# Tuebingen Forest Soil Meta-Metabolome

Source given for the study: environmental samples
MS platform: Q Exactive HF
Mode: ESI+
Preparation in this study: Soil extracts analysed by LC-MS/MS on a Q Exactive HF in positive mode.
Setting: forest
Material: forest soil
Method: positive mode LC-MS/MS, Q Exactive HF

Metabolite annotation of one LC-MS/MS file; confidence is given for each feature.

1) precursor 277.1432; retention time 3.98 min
81.070 → 245 C6H9+
95.086 → 237 C7H11+
105.070 → 329 C8H9+
107.086 → 436 C8H11+
119.086 → 258 C9H11+
145.101 → 244
157.101 → 234 C12H13+
159.117 → 380
171.117 → 399 C13H15+
185.133 → 406 C14H17+ loss of C2H4O4
187.112 → 269 C13H15O+ loss of C3H6O3
189.127 → 232 C13H17O+ loss of C3H4O3
197.132 → 263 C15H17+ loss of CH4O4
203.143 → 435 C14H19O+ loss of C2H2O3
213.127 → 500 C15H17O+ loss of CH2O2 + H2O
215.143 → 415 C15H19O+ loss of CH2O3
231.138 → 999 C15H19O2+ loss of CH2O2
233.154 → 230 C15H21O2+ loss of CO2
239.059 → 250
257.069 → 849
275.080 → 393
277.142 → 556 C16H21O4+ (precursor)
Assignment: Ion formula C16H21O4+; adduct and structure open. Estimated probability 1.00.

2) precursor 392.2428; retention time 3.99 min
57.071 → 96 C4H9+
58.066 → 125 C3H8N+
60.045 → 100 C2H6NO+
74.097 → 999 C4H12N+
95.086 → 80 C7H11+
107.086 → 74 C8H11+
109.101 → 96 C8H13+
119.086 → 70 C9H11+
133.101 → 86
145.101 → 81
147.080 → 115
149.096 → 146
161.096 → 65 C11H13O+
199.148 → 66 C15H19+
218.875 → 68
251.179 → 127 C19H23+
269.189 → 203
271.205 → 94 C19H27O+
287.199 → 100
299.200 → 90
315.195 → 136 C20H27O3+ loss of C2H7NO2
333.205 → 98
Assignment: Ion formula C22H34NO5+; adduct and structure open. Estimated probability 1.00.

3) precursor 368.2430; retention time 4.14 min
57.071 → 98 C4H9+
59.050 → 83 C3H7O+
73.047 → 28
74.097 → 999
75.100 → 45
81.070 → 41 C6H9+
91.057 → 38
95.086 → 37
105.070 → 30
107.086 → 57 C8H11+
109.101 → 32
119.086 → 42 C9H11+
121.101 → 40
145.101 → 58
147.080 → 36
149.096 → 34
167.107 → 30
171.117 → 29
187.111 → 29
227.180 → 41 C17H23+
245.153 → 32
269.189 → 50
Assignment: Ion formula C20H34NO5+; adduct and structure open. Estimated probability 0.98.

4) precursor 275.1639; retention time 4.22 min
69.034 → 279 C4H5O+
95.086 → 271 C7H11+
105.070 → 293 C8H9+
107.049 → 378 C7H7O+
107.086 → 253 C8H11+
109.065 → 251 C7H9O+
109.102 → 330 C8H13+
119.086 → 253 C9H11+
133.065 → 294 C9H9O+
145.101 → 246
147.080 → 610
157.101 → 262 C12H13+
159.080 → 312 C11H11O+
159.117 → 270
171.117 → 485 C13H15+
173.096 → 367 C12H13O+
185.132 → 374 C14H17+ loss of C3H6O3
213.127 → 448 C15H17O+ loss of C2H6O2
229.122 → 249 C15H17O2+ loss of C2H6O
229.158 → 510 C16H21O+ loss of CH2O2
231.138 → 831 C15H19O2+ loss of C2H4O
275.164 → 999 C17H23O3+ (precursor)
Assignment: Ion formula C17H23O3+; adduct and structure open. Estimated probability 1.00.
Structure candidates for C17H22O3 [M+H]+, most likely first: Podocarpic acid, CC1(C(=O)O)CCCC2(C)c3cc(O)ccc3CCC12, p=0.33 | C=C1CCCC2(C)Cc3occ(C)c3C(OC(C)=O)C12, p=0.04 | other, p=0.63

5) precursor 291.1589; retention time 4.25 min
81.070 → 109 C6H9+
93.070 → 102 C7H9+
95.086 → 123 C7H11+
105.070 → 210 C8H9+
107.086 → 180 C8H11+
109.101 → 104 C8H13+
119.086 → 95 C9H11+
121.102 → 162
123.044 → 111 C7H7O2+
135.080 → 111 C9H11O+
157.101 → 101 C12H13+
159.117 → 165
175.112 → 144 C12H15O+
185.133 → 106 C14H17+
187.112 → 95 C13H15O+
201.127 → 98 C14H17O+ loss of C3H6O3
227.143 → 999 C16H19O+ loss of CH2O2 + H2O
228.146 → 204
229.159 → 119 C16H21O+ loss of CH2O3
245.153 → 284 C16H21O2+ loss of CH2O2
273.148 → 119 C17H21O3+ loss of H2O
291.158 → 734 C17H23O4+ (precursor)
Assignment: Likely formula C17H22O4 ([M+H]+, ion C17H23O4+). Estimated probability 0.76.

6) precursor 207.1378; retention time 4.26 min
69.070 → 260 C5H9+
71.050 → 730 C4H7O+
81.070 → 415 C6H9+
93.070 → 392 C7H9+
95.049 → 259 C6H7O+
95.086 → 374 C7H11+
105.070 → 496 C8H9+
107.086 → 592 C8H11+
109.065 → 584 C7H9O+ loss of C6H10O
119.086 → 480 C9H11+ loss of C4H8O2
121.101 → 479
123.081 → 400 C8H11O+ loss of C5H8O
133.101 → 361
137.096 → 999 C9H13O+ loss of C4H6O
147.117 → 694
149.096 → 639
161.132 → 453 C12H17+ loss of CH2O2
176.973 → 330
184.969 → 750
189.127 → 273 C13H17O+ loss of H2O
204.969 → 516
207.137 → 392 C13H19O2+ (precursor)
Assignment: Ion formula C13H19O2+; adduct and structure open. Estimated probability 1.00.
Structure candidates for C13H18O2 [M+H]+, most likely first: CC1=CCC2(O1)C(C)=CC(=O)CC2(C)C, p=0.19 | 3,5,5-trimethyl-4-[(E)-3-oxobut-1-enyl]cyclohex-2-en-1-one, CC(=O)C=CC1C(C)=CC(=O)CC1(C)C, p=0.12 | 4-Oxo-b-ionone, CC(=O)C=CC1=C(C)C(=O)CCC1(C)C, p=0.07 | other, p=0.62

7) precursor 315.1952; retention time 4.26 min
74.097 → 359
95.086 → 368 C7H11+
107.086 → 458 C8H11+
109.101 → 301 C8H13+
121.101 → 338
131.086 → 601
133.101 → 345
145.101 → 381
147.080 → 872
147.117 → 289
149.096 → 347
163.111 → 312 C11H15O+
171.117 → 379 C13H15+
183.117 → 260 C14H15+
187.112 → 999 C13H15O+
197.132 → 281 C15H17+
213.127 → 268
253.195 → 502 C19H25+ loss of CH2O3
269.190 → 401 C19H25O+ loss of CH2O2
271.168 → 273
299.200 → 334
315.195 → 586 C20H27O3+ (precursor)
Assignment: Ion formula C20H27O3+; adduct and structure open. Estimated probability 0.99.
Structure candidates, most likely first: CC(C)c1ccc2c(c1)C(=O)CC1C(C)(C(=O)O)CCCC21C as [M+H]+, p=0.14 | 12-Oxograndiflorenic acid, C=C1CC23CCC4C(C)(C(=O)O)CCCC4(C)C2=CC(=O)C1C3 as [M+H]+, p=0.12 | CC(C)c1ccc2c(c1)C(OO)CC1C(C)(C(=O)O)CCCC21C as [M+H-H2O]+, p=0.05 | C=C(CO)c1ccc2c(c1)CCC1C(C)(C(=O)O)CCCC21C as [M+H]+, p=0.04 | other, p=0.65

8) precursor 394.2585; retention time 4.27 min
57.071 → 69 C4H9+
60.045 → 158 C2H6NO+
74.097 → 617 C4H12N+
95.086 → 65 C7H11+
107.086 → 69 C8H11+
109.102 → 59 C8H13+
121.101 → 83
131.086 → 64
133.101 → 65
145.101 → 71
147.117 → 99
149.096 → 363
161.133 → 56 C12H17+
171.117 → 66 C13H15+
193.122 → 54 C12H17O2+
243.210 → 69 C18H27+
253.194 → 104
271.205 → 273 C19H27O+
272.208 → 57
299.200 → 148 C20H27O2+ loss of C2H9NO3
317.210 → 118
394.259 → 999 C22H36NO5+ (precursor)
Assignment: Ion formula C22H36NO5+; adduct and structure open. Estimated probability 1.00.

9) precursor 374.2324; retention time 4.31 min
58.066 → 220 C3H8N+
60.045 → 212 C2H6NO+
74.097 → 373 C4H12N+
109.101 → 235 C8H13+
121.101 → 192
131.086 → 162
137.060 → 473 C8H9O2+
145.101 → 220
147.080 → 470
147.117 → 158
149.096 → 999
171.117 → 176 C13H15+
189.127 → 246 C13H17O+
251.179 → 196 C19H23+
253.195 → 283 C19H25+
269.190 → 358 C19H25O+
271.205 → 495 C19H27O+
297.184 → 310 C20H25O2+ loss of C2H7NO2
299.200 → 435
315.195 → 339 C20H27O3+ loss of C2H5NO
317.210 → 163
374.235 → 455 C22H32NO4+ (precursor)
Assignment: Ion formula C22H32NO4+; adduct and structure open. Estimated probability 0.92.

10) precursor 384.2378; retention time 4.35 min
57.071 → 87 C4H9+
74.097 → 999
75.100 → 46
85.065 → 34
93.070 → 32
95.086 → 36
105.070 → 33
107.086 → 53 C8H11+
109.101 → 34
119.085 → 50 C9H11+
145.101 → 33
147.117 → 37
149.096 → 31
157.064 → 65 C11H9O+
159.117 → 34
167.107 → 56 C10H15O2+
178.086 → 40 C10H12NO2+
185.096 → 34
285.184 → 46
303.193 → 54
313.180 → 48 C20H25O3+ loss of H9NO3
331.191 → 32
Assignment: Ion formula C20H34NO6+; adduct and structure open. Estimated probability 0.98.

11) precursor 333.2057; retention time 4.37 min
93.070 → 194 C7H9+
95.086 → 216 C7H11+
107.086 → 999 C8H11+
109.101 → 179 C8H13+
121.101 → 371
145.101 → 188
149.096 → 215
153.091 → 392 C9H13O2+
159.117 → 220
167.107 → 799 C10H15O2+
199.148 → 182 C15H19+
213.127 → 212 C15H17O+
215.143 → 236 C15H19O+
227.143 → 191 C16H19O+
231.138 → 265 C15H19O2+
251.179 → 196 C19H23+ loss of CH6O4
269.189 → 431
277.143 → 199 C16H21O4+ loss of C4H8
287.199 → 454
315.195 → 654 C20H27O3+ loss of H2O
316.198 → 181
333.205 → 435 C20H29O4+ (precursor)
Assignment: Ion formula C20H29O4+; adduct and structure open. Estimated probability 1.00.

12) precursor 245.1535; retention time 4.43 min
81.070 → 268 C6H9+
95.086 → 229 C7H11+
105.070 → 352 C8H9+
107.086 → 496 C8H11+
119.085 → 312 C9H11+
123.044 → 541 C7H7O2+
131.086 → 279
143.085 → 392 C11H11+
145.101 → 441
147.117 → 416
157.101 → 397 C12H13+ loss of C4H8O2
159.117 → 815
171.117 → 255 C13H15+ loss of C3H6O2
173.096 → 237 C12H13O+ loss of C4H8O
173.132 → 301 C13H17+ loss of C3H4O2
175.112 → 774 C12H15O+ loss of C4H6O
185.132 → 519 C14H17+ loss of C2H4O2
187.112 → 715 C13H15O+ loss of C3H6O
199.148 → 434 C15H19+ loss of CH2O2
201.127 → 285 C14H17O+ loss of C2H4O
227.143 → 387 C16H19O+ loss of H2O
245.153 → 999 C16H21O2+ (precursor)
Assignment: Ion formula C16H21O2+; adduct and structure open. Estimated probability 1.00.

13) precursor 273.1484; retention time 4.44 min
81.070 → 106 C6H9+
95.086 → 97 C7H11+
105.070 → 95 C8H9+
107.049 → 179 C7H7O+
107.086 → 98 C8H11+
109.102 → 91 C8H13+
121.065 → 103 C8H9O+
121.101 → 99
133.065 → 104 C9H9O+
145.101 → 104
147.081 → 177
159.080 → 104 C11H11O+
159.117 → 92
171.080 → 114 C12H11O+
171.117 → 120 C13H15+
173.096 → 122 C12H13O+
199.148 → 96 C15H19+ loss of C2H2O3
211.149 → 96 C16H19+ loss of CH2O3
227.143 → 999 C16H19O+ loss of CH2O2
228.146 → 206
229.159 → 231 C16H21O+ loss of CO2
273.148 → 154 C17H21O3+ (precursor)
Assignment: Ion formula C17H21O3+; adduct and structure open. Estimated probability 0.99.

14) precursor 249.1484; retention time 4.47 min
81.070 → 322 C6H9+
93.070 → 470 C7H9+
95.086 → 300 C7H11+
97.065 → 267 C6H9O+
105.070 → 533 C8H9+
107.086 → 578 C8H11+
111.081 → 432 C7H11O+
119.086 → 569 C9H11+
121.101 → 999
123.081 → 280 C8H11O+
133.101 → 272
145.101 → 367
159.117 → 302
173.133 → 485 C13H17+ loss of C2H4O3
179.070 → 310 C10H11O3+ loss of C5H10
189.127 → 250 C13H17O+ loss of C2H4O2
197.133 → 415
203.143 → 385 C14H19O+ loss of CH2O2
215.143 → 546
231.138 → 308 C15H19O2+ loss of H2O
233.153 → 934
249.148 → 839 C15H21O3+ (precursor)
Assignment: Ion formula C15H21O3+; adduct and structure open. Estimated probability 1.00.

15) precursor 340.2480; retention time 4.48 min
57.071 → 90 C4H9+
74.097 → 999 C4H12N+
75.100 → 40
81.070 → 44 C6H9+
95.086 → 48 C7H11+
105.070 → 34
119.085 → 43 C9H11+
121.101 → 38
135.080 → 36
137.060 → 208 C8H9O2+
145.101 → 37
171.116 → 34
173.132 → 39
197.132 → 30
217.865 → 60
231.137 → 44
233.153 → 37
241.049 → 45
251.141 → 41
259.132 → 32
261.149 → 56
297.147 → 37
Assignment: Ion formula C19H34NO4+; adduct and structure open. Estimated probability 0.93.

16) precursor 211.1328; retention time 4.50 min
69.071 → 197 C5H9+
71.050 → 192 C4H7O+
81.070 → 80 C6H9+
95.086 → 108 C7H11+
107.086 → 89 C8H11+
109.101 → 57 C8H13+
111.044 → 179 C6H7O2+
123.081 → 999 C8H11O+ loss of C4H8O2
124.084 → 102
125.096 → 211 C8H13O+ loss of C4H6O2
151.112 → 159 C10H15O+ loss of C2H4O2
153.091 → 772 C9H13O2+ loss of C3H6O
154.094 → 88
157.101 → 60 C12H13+ loss of 3 H2O
165.127 → 126 C11H17O+ loss of CH2O2
169.100 → 57
171.117 → 56
187.918 → 56
193.122 → 93
193.159 → 181
205.927 → 67
211.132 → 720 C12H19O3+ (precursor)
Assignment: Ion formula C12H19O3+; adduct and structure open. Estimated probability 1.00.

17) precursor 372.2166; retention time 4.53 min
74.097 → 439 C4H12N+
95.086 → 67 C7H11+
107.086 → 84 C8H11+
121.101 → 104
147.080 → 177
161.096 → 62 C11H13O+
175.112 → 79 C12H15O+
187.111 → 67 C13H15O+
203.106 → 63 C13H15O2+
225.127 → 716 C16H17O+
226.130 → 144
227.142 → 75
251.179 → 191 C19H23+
267.174 → 999 C19H23O+
268.178 → 214
269.190 → 293 C19H25O+
271.132 → 69
297.184 → 96
313.179 → 204
315.195 → 232 C20H27O3+ loss of C2H3NO
330.206 → 224 C20H28NO3+ loss of C2H2O
372.221 → 270 C22H30NO4+ (precursor)
Assignment: Ion formula C22H30NO4+; adduct and structure open. Estimated probability 0.99.

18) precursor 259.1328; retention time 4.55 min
69.034 → 206 C4H5O+
85.065 → 132 C5H9O+
105.070 → 139 C8H9+
107.086 → 136 C8H11+
119.086 → 139 C9H11+
131.086 → 183
143.085 → 127 C11H11+
145.101 → 225
157.101 → 146 C12H13+
159.080 → 210 C11H11O+
159.117 → 264
169.101 → 135 C13H13+ loss of C3H6O3
171.117 → 613 C13H15+ loss of C3H4O3
173.132 → 448 C13H17+ loss of C3H2O3
185.132 → 144 C14H17+ loss of C2H2O3
197.132 → 216 C15H17+ loss of CH2O3
203.070 → 147 C12H11O3+ loss of C4H8
213.127 → 674 C15H17O+ loss of CH2O2
214.130 → 127
215.143 → 551 C15H19O+ loss of CO2
217.122 → 448 C14H17O2+ loss of C2H2O
259.133 → 999 C16H19O3+ (precursor)
Assignment: Ion formula C16H19O3+; adduct and structure open. Estimated probability 0.99.

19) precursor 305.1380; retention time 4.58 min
107.086 → 52 C8H11+
137.023 → 76 C7H5O3+
145.064 → 25
163.075 → 56 C10H11O2+
167.106 → 20
171.117 → 30
173.132 → 27
177.054 → 999 C10H9O3+
178.058 → 130
189.054 → 199 C11H9O3+
190.058 → 25
197.132 → 30
203.070 → 222 C12H11O3+
204.074 → 32
215.143 → 65 C15H19O+ loss of C2H2O4
217.122 → 56 C14H17O2+ loss of C3H4O3
217.158 → 29
241.122 → 31
259.133 → 107 C16H19O3+ loss of CH2O2
261.148 → 21
305.138 → 798 C17H21O5+ (precursor)
Assignment: Likely formula C17H20O5 ([M+H]+, ion C17H21O5+). Class: Prenol lipids. Estimated probability 0.96.
Structure candidates for C17H20O5 [M+H]+, most likely first: CC1(C(=O)O)CCCC2(C)c3cc(O)c(O)cc3C(=O)CC12 (in silico), p=0.09 | CC1(C(=O)O)CCCC2(C)c3ccc(O)c(O)c3C(=O)CC12 (in silico), p=0.06 | other, p=0.85

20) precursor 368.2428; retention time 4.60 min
57.070 → 105 C4H9+
74.097 → 999
95.086 → 74 C7H11+
107.049 → 59 C7H7O+
107.086 → 54 C8H11+
109.101 → 140 C8H13+
121.065 → 79 C8H9O+
133.101 → 160
137.060 → 53 C8H9O2+
137.096 → 47 C9H13O+
145.101 → 54
147.080 → 227
149.096 → 48
163.112 → 933 C11H15O+
164.115 → 118
173.096 → 57 C12H13O+
187.111 → 50
229.158 → 53
269.189 → 294
270.194 → 51
297.183 → 64
315.194 → 93
Assignment: Ion formula C20H34NO5+; adduct and structure open. Estimated probability 0.97.

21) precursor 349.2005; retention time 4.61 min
60.045 → 146
74.097 → 302
81.070 → 92 C6H9+
95.086 → 181 C7H11+
107.086 → 132 C8H11+
109.101 → 643 C8H13+
121.101 → 115
123.044 → 603 C7H7O2+
149.060 → 185 C9H9O2+
159.117 → 89
163.075 → 788 C10H11O2+
175.075 → 113 C11H11O2+
199.148 → 89 C15H19+
225.164 → 90 C17H21+
243.174 → 133 C17H23O+
245.153 → 999 C16H21O2+
246.157 → 206
285.184 → 310
287.200 → 134
289.178 → 156
303.195 → 145
349.199 → 153 C20H29O5+ (precursor)
Assignment: Likely formula C20H28O5 ([M+H]+, ion C20H29O5+). Estimated probability 0.93.

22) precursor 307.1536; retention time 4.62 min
105.070 → 155 C8H9+
107.086 → 124 C8H11+
145.101 → 128
155.085 → 137 C12H11+
157.101 → 196 C12H13+
159.080 → 146 C11H11O+
159.117 → 142
171.117 → 165 C13H15+
173.132 → 517 C13H17+
187.148 → 205 C14H19+
197.132 → 487 C15H17+
199.148 → 184 C15H19+
202.135 → 281 C14H18O+•
215.143 → 892 C15H19O+ loss of C2H4O4
216.146 → 180
217.159 → 999 C15H21O+ loss of C2H2O4
218.162 → 198
219.138 → 327 C14H19O2+ loss of C3H4O3
233.153 → 234 C15H21O2+ loss of C2H2O3
243.138 → 163 C16H19O2+ loss of CH2O2 + H2O
261.148 → 190 C16H21O3+ loss of CH2O2
291.100 → 155
Assignment: Likely formula C17H22O5 ([M+H]+, ion C17H23O5+). Estimated probability 0.94.
Structure candidates for C17H22O5 [M+H]+, most likely first: Tenulin, CC1CC2OC(=O)C3(C)C2C(OC3(C)O)C2(C)C(=O)C=CC12, p=0.24 | CC1CCC23C4C(=O)OC2(C1)OC1OC(=O)C4C1(C)C3(C)C, p=0.08 | CC12C(=O)OC3CC4C(=O)CCCC4C4(CCC1(O)OC4)C32, p=0.05 | other, p=0.63

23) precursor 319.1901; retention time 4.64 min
74.097 → 740
81.070 → 250 C6H9+
93.070 → 303 C7H9+
95.086 → 337 C7H11+
107.086 → 378 C8H11+
109.101 → 277 C8H13+
119.086 → 286 C9H11+
120.056 → 477
121.101 → 383
133.101 → 226
145.101 → 279
149.096 → 212
151.075 → 210 C9H11O2+
159.117 → 265
171.117 → 255 C13H15+
173.132 → 213 C13H17+
187.112 → 247 C13H15O+
193.050 → 568 C10H9O4+
201.127 → 247 C14H17O+
229.122 → 444 C15H17O2+ loss of C4H10O2
275.128 → 999 C16H19O4+ loss of C3H8
319.189 → 744 C19H27O4+ (precursor)
Assignment: Ion formula C19H27O4+; adduct and structure open. Estimated probability 1.00.

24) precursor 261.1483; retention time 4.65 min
105.070 → 246 C8H9+
107.086 → 220 C8H11+
119.086 → 230 C9H11+
131.086 → 244
143.085 → 242 C11H11+
145.101 → 246
157.101 → 243 C12H13+
159.080 → 271 C11H11O+
159.117 → 272
171.117 → 399 C13H15+ loss of C3H6O3
173.133 → 541 C13H17+ loss of C3H4O3
187.075 → 757 C12H11O2+ loss of C4H10O
197.132 → 398 C15H17+ loss of CH2O2 + H2O
199.148 → 403 C15H19+ loss of CH2O3
202.135 → 519 C14H18O+•
215.108 → 240 C14H15O2+ loss of C2H6O
215.143 → 951 C15H19O+ loss of CH2O2
217.123 → 290 C14H17O2+ loss of C2H4O
217.159 → 999 C15H21O+ loss of CO2
243.102 → 219
243.138 → 317 C16H19O2+ loss of H2O
261.148 → 735 C16H21O3+ (precursor)
Assignment: Ion formula C16H21O3+; adduct and structure open. Estimated probability 1.00.

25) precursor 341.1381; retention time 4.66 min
74.097 → 428
137.060 → 999 C8H9O2+
138.063 → 101
175.075 → 162 C11H11O2+
187.075 → 293 C12H11O2+
189.091 → 109 C12H13O2+
211.075 → 125 C14H11O2+
217.086 → 104 C13H13O3+
239.070 → 178 C15H11O3+
240.077 → 93
248.083 → 100
256.073 → 97
263.106 → 191
270.089 → 300 C16H14O4+•
271.096 → 338
276.077 → 98
279.102 → 102 C18H15O3+ loss of C2H6O2
283.096 → 124 C17H15O4+ loss of C3H6O
291.101 → 431
292.107 → 104
323.127 → 176
341.136 → 116 C20H21O5+ (precursor)
Assignment: Ion formula C20H21O5+; adduct and structure open. May be an in-source fragment. Estimated probability 1.00.
